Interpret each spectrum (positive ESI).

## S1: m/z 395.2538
[[72.0446,2];[85.0285,2];[100.0756,100] "C5H10NO+";[114.0663,3];[123.1166,2];[137.0597,2];[147.1169,3];[165.1273,4] "C11H17O+";[169.1335,58] "C9H17N2O+";[170.1369,2];[183.1380,2];[220.1329,2];[278.1742,4];[377.2435,46] "C21H33N2O4+";[378.2464,5];[395.2544,19] "precursor"]
Assignment: Tentative composition C21H35N2O5+. Confidence 0.73. Elutes at 3.4 min.

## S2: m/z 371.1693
[[60.0812,4];[61.0401,4];[67.0546,10] "C5H7+";[69.0702,5] "C5H9+";[71.0858,16] "C5H11+";[79.0544,17] "C6H7+";[81.0700,19] "C6H9+";[83.0857,5] "C6H11+";[85.0285,13] "C4H5O2+";[93.0699,32] "C7H9+";[95.0855,10] "C7H11+";[97.0648,4];[99.0804,20] "C6H11O+";[103.0391,4] "C4H7O3+";[107.0855,21] "C8H11+";[111.0440,4];[121.0648,3];[121.1012,13] "C9H13+";[125.0598,4] "C7H9O2+";[131.0853,3];[133.1014,5] "C10H13+";[134.0270,4];[135.0803,3];[135.1168,17] "C10H15+";[139.0754,3];[149.0965,7] "C10H13O+";[149.1326,100] "C11H17+";[150.1359,7];[159.1169,5] "C12H15+";[167.1431,11] "C11H19O+";[177.1273,14] "C12H17O+";[195.1376,11] "C12H19O2+";[197.0808,26] "C10H13O4+";[213.1486,5] "C12H21O3+";[233.1535,3];[293.1381,6] "C16H21O5+"]
Assignment: Composition C18H27O8+; not identified further. This ion alone may not settle the call. Confidence 0.95. Elutes at 3.3 min.

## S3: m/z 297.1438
[[71.0494,7];[81.0336,2];[83.0605,4] "C4H7N2+";[84.0445,20] "C4H6NO+";[85.0285,4];[93.0698,3];[101.0709,4] "C4H9N2O+";[109.0647,2] "C7H9O+";[114.0663,5];[123.0443,4];[123.0804,100] "C8H11O+";[124.0838,4];[129.0657,12] "C5H9N2O2+";[130.0499,52] "C5H8NO3+";[133.1011,3];[147.0763,8] "C5H11N2O3+";[151.0754,62] "C9H11O2+";[152.0789,3];[168.1019,18] "C9H14NO2+";[169.1225,2];[197.1321,2];[206.1178,2];[215.1433,4];[234.1126,4];[243.1378,4];[261.1478,3];[280.1167,2] "C14H18NO5+"]
Assignment: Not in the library, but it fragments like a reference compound (NC(=O)CCC(NC(=O)CCc1ccccc1)C(=O)O) offset by +18.0106 = +H2O. (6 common, 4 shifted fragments) Ion formula C14H21N2O5+. Reads as water added: a hydrated form, or a less dehydrated ion of the same compound. The link is tentative. Elutes at 3.2 min.

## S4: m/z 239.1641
[[67.0546,38] "C5H7+";[69.0702,28] "C5H9+";[71.0495,24] "C4H7O+";[79.0544,33] "C6H7+";[81.0700,53] "C6H9+";[87.0441,26] "C4H7O2+";[91.0542,43] "C7H7+";[93.0699,50] "C7H9+";[95.0491,24] "C6H7O+";[95.0855,72] "C7H11+";[105.0699,59] "C8H9+";[107.0854,35] "C8H11+";[109.1012,29] "C8H13+";[119.0856,77] "C9H11+";[123.0804,50] "C8H11O+";[125.0597,32] "C7H9O2+";[133.0649,34];[133.1012,65] "C10H13+";[134.0963,63];[137.0961,34] "C9H13O+";[147.0804,56];[147.1167,40] "C11H15+";[157.1012,34];[161.0961,38] "C11H13O+";[161.1325,69] "C12H17+";[175.0757,35];[175.1119,50] "C12H15O+";[175.1481,69] "C13H19+";[185.1326,35];[193.0859,66];[193.1586,59] "C13H21O+";[203.1069,42];[203.1431,59] "C14H19O+";[221.1179,33];[221.1536,100] "C14H21O2+";[239.1629,49] "precursor"]
Assignment: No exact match. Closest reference: 5-hydroxyculmorin, CC1(C)C(O)CCC2(C)C3C(O)CC2(C)C(O)C31 ([M+H-H2O]+ 237.1849), shifted by +1.9793 (+O -CH2). (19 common, 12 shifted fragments) That gives C14H23O3+. The link is tentative. Elutes at 3.3 min.

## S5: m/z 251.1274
[[81.0698,5] "C6H9+";[85.0647,6] "C5H9O+";[91.0543,4];[93.0697,7] "C7H9+";[95.0854,5] "C7H11+";[105.0697,7] "C8H9+";[107.0853,4] "C8H11+";[119.0852,3];[121.1010,4] "C9H13+";[131.0853,7] "C10H11+";[133.0650,4];[133.1009,4] "C10H13+";[135.0802,5] "C9H11O+";[137.0596,46] "C8H9O2+";[145.1010,10] "C11H13+";[147.0802,100] "C10H11O+";[148.0835,5];[149.0960,22] "C10H13O+";[151.0752,21] "C9H11O2+";[159.1166,5] "C12H15+";[163.0750,4];[163.1113,4] "C11H15O+";[169.1008,6] "C13H13+";[173.0959,8] "C12H13O+";[175.0752,4];[187.1115,11] "C13H15O+";[189.0907,6] "C12H13O2+";[191.1063,33] "C12H15O2+";[193.0857,83] "C11H13O3+";[194.0890,5];[205.1220,31] "C13H17O2+";[215.1066,14] "C14H15O2+";[215.1420,5];[233.1171,22] "C14H17O3+";[233.1528,19];[251.1252,20] "precursor"]
Assignment: C14H19O4+; most likely C14H18O4 as [M+H]+. No structure assigned. Confidence 0.92. Elutes at 3.4 min.

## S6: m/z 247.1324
[[61.0400,7];[67.0546,4] "C5H7+";[69.0701,6] "C5H9+";[76.0395,6];[79.0542,4];[81.0699,11] "C6H9+";[91.0541,5] "C7H7+";[93.0699,5] "C7H9+";[95.0855,5] "C7H11+";[97.0646,6] "C6H9O+";[105.0697,5] "C8H9+";[107.0854,5] "C8H11+";[109.0646,7] "C7H9O+";[109.1012,5] "C8H13+";[119.0851,4];[123.0801,4] "C8H11O+";[123.1167,4] "C9H15+";[131.0856,4];[133.1011,5] "C10H13+";[135.1165,5] "C10H15+";[145.1012,5] "C11H13+";[151.0753,100] "C9H11O2+";[152.0788,4];[163.0027,10];[165.0547,4] "C9H9O3+";[171.0634,12];[177.0912,4];[187.1116,6] "C13H15O+";[189.0906,4] "C12H13O2+";[191.1066,8] "C12H15O2+";[192.1102,5];[201.1274,7] "C14H17O+";[203.1063,42] "C13H15O2+";[205.1221,9] "C13H17O2+";[229.1222,46] "C15H17O2+";[247.1327,33] "precursor"]
Assignment: Composition C15H19O3+; not identified further. Likely class: Benzopyrans. Confidence 1.00. Elutes at 3.5 min.

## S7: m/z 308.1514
[[55.0547,3];[67.0545,21] "C5H7+";[76.0396,3];[81.0700,55] "C6H9+";[83.0856,3];[85.0284,12] "C4H5O2+";[86.0317,2];[95.0854,2];[97.0648,3];[97.1010,2];[122.0269,3];[123.1167,100] "C9H15+";[124.1202,4];[137.0596,20] "C8H9O2+";[141.1273,82] "C9H17O+";[142.1306,3];[172.0970,4];[187.1330,5] "C10H19O3+";[189.0910,4];[215.1068,6];[233.1172,11];[249.1097,9];[291.1253,8] "C13H23O5S+";[308.1509,7] "precursor"]
Assignment: Composition C13H26NO5S+; not identified further. Confidence 0.95. Elutes at 3.3 min.

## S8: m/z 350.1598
[[60.0812,3];[85.0284,100] "C4H5O2+";[131.0490,2];[144.1018,3];[159.0439,17] "C10H7O2+";[177.0545,4] "C10H9O3+";[189.0545,62] "C11H9O3+";[190.0580,3];[207.0650,5] "C11H11O4+";[291.0856,45] "C15H15O6+";[292.0889,3];[350.1599,23] "precursor"]
Assignment: Composition C18H24NO6+; not identified further. Confidence 0.92. Elutes at 3.3 min.

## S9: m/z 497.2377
[[67.0546,3];[81.0699,5] "C6H9+";[84.0808,9];[85.0286,5] "C4H5O2+";[93.0546,3];[95.0855,5] "C7H11+";[102.0913,17];[107.0853,3];[109.1014,5] "C8H13+";[113.0234,3];[114.0663,4];[121.1013,3];[123.0440,3];[133.1011,6] "C10H13+";[135.1170,4];[137.0959,3];[141.0184,3];[146.0836,5];[147.0917,19];[151.0753,4] "C9H11O2+";[151.1116,6] "C10H15O+";[165.0910,100] "C10H13O2+";[166.0940,3];[167.1064,3];[169.1223,4] "C10H17O2+";[180.1017,6];[251.2003,4] "C16H27O2+";[267.1951,4] "C16H27O3+";[303.1577,3];[304.2625,12];[320.1836,3];[321.1665,16];[322.2006,16];[322.2754,4]]
Assignment: C25H37O10+; most likely C25H36O10 as [M+H]+. No structure assigned. Confidence 0.94. Elutes at 3.4 min.
Structure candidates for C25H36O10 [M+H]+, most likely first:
  alpha-CMBHC glucuronide, Cc1c(C)c2c(c(C)c1OC1OC(C(=O)O)C(O)C(O)C1O)CCC(C)(CCCC(C)C(=O)O)O2 13%
  none of these 87%

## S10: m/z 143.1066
[[55.0184,7] "C3H3O+";[55.0547,83] "C4H7+";[61.0401,7];[69.0338,9] "C4H5O+";[69.0701,19] "C5H9+";[70.0653,7];[71.0495,7] "C4H7O+";[72.0810,4];[73.0286,28] "C3H5O2+";[79.0180,33];[79.0543,6] "C6H7+";[81.0701,5] "C6H9+";[83.0492,4] "C5H7O+";[83.0856,27] "C6H11+";[84.0443,7];[84.0808,6];[84.9597,8];[85.0647,5] "C5H9O+";[88.0232,26];[96.0807,7];[97.0283,5];[97.1012,100] "C7H13+";[98.0238,9];[98.0600,46];[98.0964,72];[100.0201,9];[102.0549,5];[107.0853,7] "C8H11+";[114.0667,6];[117.0701,6];[125.0233,6];[125.0960,16] "C8H13O+";[126.0554,6];[126.0913,12];[128.0619,7];[143.1066,6] "precursor"]
Assignment: C8H15O2+; most likely C8H14O2 as [M+H]+. No structure assigned. Confidence 0.91. Elutes at 3.3 min.

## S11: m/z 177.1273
[[55.0547,3] "C4H7+";[67.0546,12] "C5H7+";[69.0338,3] "C4H5O+";[69.0702,4] "C5H9+";[79.0544,25] "C6H7+";[81.0700,21] "C6H9+";[83.0492,4] "C5H7O+";[83.0856,4] "C6H11+";[91.0542,14] "C7H7+";[93.0699,47] "C7H9+";[95.0492,6] "C6H7O+";[95.0856,8] "C7H11+";[97.0650,3] "C6H9O+";[105.0697,9] "C8H9+";[107.0490,4] "C7H7O+";[107.0855,32] "C8H11+";[114.0915,5];[117.0698,16] "C9H9+";[119.0855,9] "C9H11+";[121.0648,6] "C8H9O+";[121.1011,21] "C9H13+";[130.0652,19];[131.0692,4];[131.0855,19] "C10H11+";[132.0807,30];[133.1011,21] "C10H13+";[134.0962,4];[135.0079,3];[135.0802,11] "C9H11O+";[135.1168,15] "C10H15+";[145.0284,6];[149.0963,6] "C10H13O+";[149.1326,40] "C11H17+";[159.1169,22] "C12H15+";[160.0755,6];[177.1273,100] "precursor"]
Assignment: Composition C12H17O+; not identified further. Confidence 1.00. Elutes at 3.3 min.

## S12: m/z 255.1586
[[61.0401,17];[67.0545,14] "C5H7+";[79.0543,15] "C6H7+";[81.0700,39] "C6H9+";[85.0648,16] "C5H9O+";[91.0542,100] "C7H7+";[93.0698,30] "C7H9+";[95.0855,40] "C7H11+";[105.0700,18] "C8H9+";[107.0854,20] "C8H11+";[111.0804,16] "C7H11O+";[117.0696,20] "C9H9+";[119.0856,19] "C9H11+";[121.0647,33] "C8H9O+";[121.1011,15] "C9H13+";[125.0960,14] "C8H13O+";[130.0497,27];[131.0854,24] "C10H11+";[133.1012,16] "C10H13+";[135.0804,39] "C9H11O+";[135.1164,21] "C10H15+";[138.0549,16];[145.1010,19] "C11H13+";[159.1169,23] "C12H15+";[161.1323,18] "C12H17+";[167.1428,15] "C11H19O+";[173.1323,36] "C13H17+";[177.1271,18] "C12H17O+";[183.1163,18] "C14H15+";[191.1429,37] "C13H19O+";[194.1174,30];[195.1378,14] "C12H19O2+";[201.1273,39] "C14H17O+";[209.1532,15] "C13H21O2+";[219.1379,76] "C14H19O2+";[237.1480,35] "C14H21O3+"]
Assignment: Composition C14H23O4+; not identified further. Confidence 0.99. Elutes at 3.4 min.

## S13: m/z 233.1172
[[61.0401,5];[67.0546,15] "C5H7+";[69.0701,7] "C5H9+";[79.0543,7] "C6H7+";[81.0700,24] "C6H9+";[91.0543,13] "C7H7+";[93.0701,10] "C7H9+";[95.0855,7] "C7H11+";[97.0648,16] "C6H9O+";[105.0699,16] "C8H9+";[107.0855,21] "C8H11+";[109.0649,13] "C7H9O+";[109.1012,70] "C8H13+";[121.0646,5] "C8H9O+";[123.1172,6];[127.0752,8] "C7H11O2+";[131.0854,5] "C10H11+";[133.1011,47] "C10H13+";[137.0598,100] "C8H9O2+";[145.1013,8] "C11H13+";[151.1118,19] "C10H15O+";[159.0804,5] "C11H11O+";[163.0756,9] "C10H11O2+";[169.1014,6] "C13H13+";[170.0999,7];[173.0960,7] "C12H13O+";[173.1325,7];[175.0754,6] "C11H11O2+";[177.0911,17] "C11H13O2+";[186.0911,9];[187.1114,13] "C13H15O+";[189.0910,59] "C12H13O2+";[191.1067,19] "C12H15O2+";[205.1220,7] "C13H17O2+";[215.1071,57] "C14H15O2+";[233.1171,58] "precursor"]
Assignment: Composition C14H17O3+; not identified further. Confidence 1.00. Elutes at 3.2 min.

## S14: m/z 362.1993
[[67.0545,5] "C5H7+";[70.0654,11] "C4H8N+";[76.0395,5] "C2H6NO2+";[81.0700,11] "C6H9+";[85.0284,7] "C4H5O2+";[93.0698,14] "C7H9+";[95.0855,14] "C7H11+";[107.0855,13] "C8H11+";[109.1011,9] "C8H13+";[119.0854,5] "C9H11+";[121.1010,17] "C9H13+";[122.0268,8] "C3H8NO2S+";[123.1167,4] "C9H15+";[135.0804,11] "C9H11O+";[135.1166,6] "C10H15+";[145.1011,6] "C11H13+";[149.0961,10] "C10H13O+";[153.0908,9] "C9H13O2+";[161.1323,8] "C12H17+";[163.1481,26] "C12H19+";[167.1068,7] "C10H15O2+";[177.1637,24] "C13H21+";[185.0833,4];[185.1172,7] "C10H17O3+";[186.0912,100] "C12H12NO+";[187.0953,7];[187.1480,15] "C14H19+";[205.1586,30] "C14H21O+";[221.1536,8] "C14H21O2+";[223.1693,67] "C14H23O2+";[224.1733,4];[255.1408,14] "C14H23O2S+";[273.1512,4] "C14H25O3S+";[344.1882,7] "C17H30NO4S+";[345.1718,5] "C17H29O5S+";[362.1975,7] "precursor"]
Assignment: C17H32NO5S+; most likely C17H31NO5S as [M+H]+. No structure assigned. Confidence 0.88. Elutes at 3.5 min.

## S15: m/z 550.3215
[[62.0604,55] "C2H8NO+";[67.0545,3];[69.0701,3];[81.0699,5] "C6H9+";[83.0855,3];[85.0285,2];[93.0698,3];[95.0854,4];[107.0854,3];[121.1011,4] "C9H13+";[133.1012,3];[135.1167,4] "C10H15+";[141.0181,4] "C6H5O4+";[147.1166,3];[149.1325,3];[161.1324,2];[228.1949,3];[240.1957,5] "C14H26NO2+";[259.2051,3];[277.2149,2];[320.2579,31] "C20H34NO2+";[321.2665,2];[338.2684,100] "C20H36NO3+";[339.2727,9];[356.2792,14] "C20H38NO4+";[374.2900,23] "C20H40NO5+";[375.2922,2]]
Assignment: Composition C26H48NO11+; not identified further. Confidence 0.99. Elutes at 3.5 min.

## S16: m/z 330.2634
[[55.0547,3] "C4H7+";[57.0340,2] "C3H5O+";[60.0813,6] "C3H10N+";[67.0546,5] "C5H7+";[68.0579,2];[79.0545,2] "C6H7+";[80.0577,1];[81.0700,4] "C6H9+";[82.0733,1];[83.0492,1] "C5H7O+";[83.0856,1] "C6H11+";[85.0285,15] "C4H5O2+";[86.0319,2];[97.1013,4] "C7H13+";[98.1046,2];[107.0855,5] "C8H11+";[108.0889,4];[109.1012,3] "C8H13+";[121.1009,1] "C9H13+";[122.1044,1];[123.0802,1] "C8H11O+";[123.1167,3] "C9H15+";[125.0961,6] "C8H13O+";[126.0994,4];[133.1010,1] "C10H13+";[144.1018,1] "C7H14NO2+";[149.0957,1] "C10H13O+";[151.1120,1] "C10H15O+";[167.1068,1] "C10H15O2+";[168.1098,1];[169.1227,2] "C10H17O2+";[170.1540,2] "C10H20NO+";[188.1647,6] "C10H22NO2+";[252.1313,1];[270.1403,1];[330.2633,100] "precursor"]
Assignment: Composition C18H36NO4+; not identified further. Confidence 0.93. Elutes at 3.2 min.

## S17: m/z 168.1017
[[55.0183,3];[55.0547,2];[67.0545,6] "C5H7+";[69.0702,4];[71.0857,3];[79.0543,8] "C6H7+";[81.0699,8] "C6H9+";[83.0493,2];[84.9597,4];[85.0648,3];[91.0541,7] "C7H7+";[93.0698,9] "C7H9+";[95.0854,3];[99.0803,2];[105.0698,9] "C8H9+";[107.0854,24] "C8H11+";[108.0807,100] "C7H10N+";[109.0843,4];[109.1011,20] "C8H13+";[121.0647,92] "C8H9O+";[121.1009,5];[122.0680,15];[123.0803,2];[123.1169,4];[124.0504,8];[126.0547,3];[133.1010,29];[141.1271,4];[142.0610,2];[149.0959,5];[149.1324,3];[150.0908,6] "C9H12NO+";[151.1116,13];[168.1016,17] "precursor"]
Assignment: Composition C9H14NO2+; not identified further. Confidence 0.99. Elutes at 3.3 min.

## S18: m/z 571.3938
[[60.0811,7] "C3H10N+";[85.0284,49] "C4H5O2+";[97.1013,3];[144.1016,2];[227.1275,12] "C12H19O4+";[286.2006,100] "C15H28NO4+";[287.2037,7];[396.2736,9] "C22H38NO5+"]
Assignment: Composition C30H55N2O8+; not identified further. Likely class: Fatty Acyls. Confidence 0.97. Elutes at 3.4 min.

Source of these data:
Species: Homo sapiens
Acquired on: Q Exactive
Preparation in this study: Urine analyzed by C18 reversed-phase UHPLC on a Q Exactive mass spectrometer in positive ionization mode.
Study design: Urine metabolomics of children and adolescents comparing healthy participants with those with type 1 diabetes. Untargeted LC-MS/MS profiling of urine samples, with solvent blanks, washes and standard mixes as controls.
Method: C18 RP-UHPLC positive mode, Q Exactive
Material: urine
Clinical group: healthy
Project: SEED Grants - - Urine
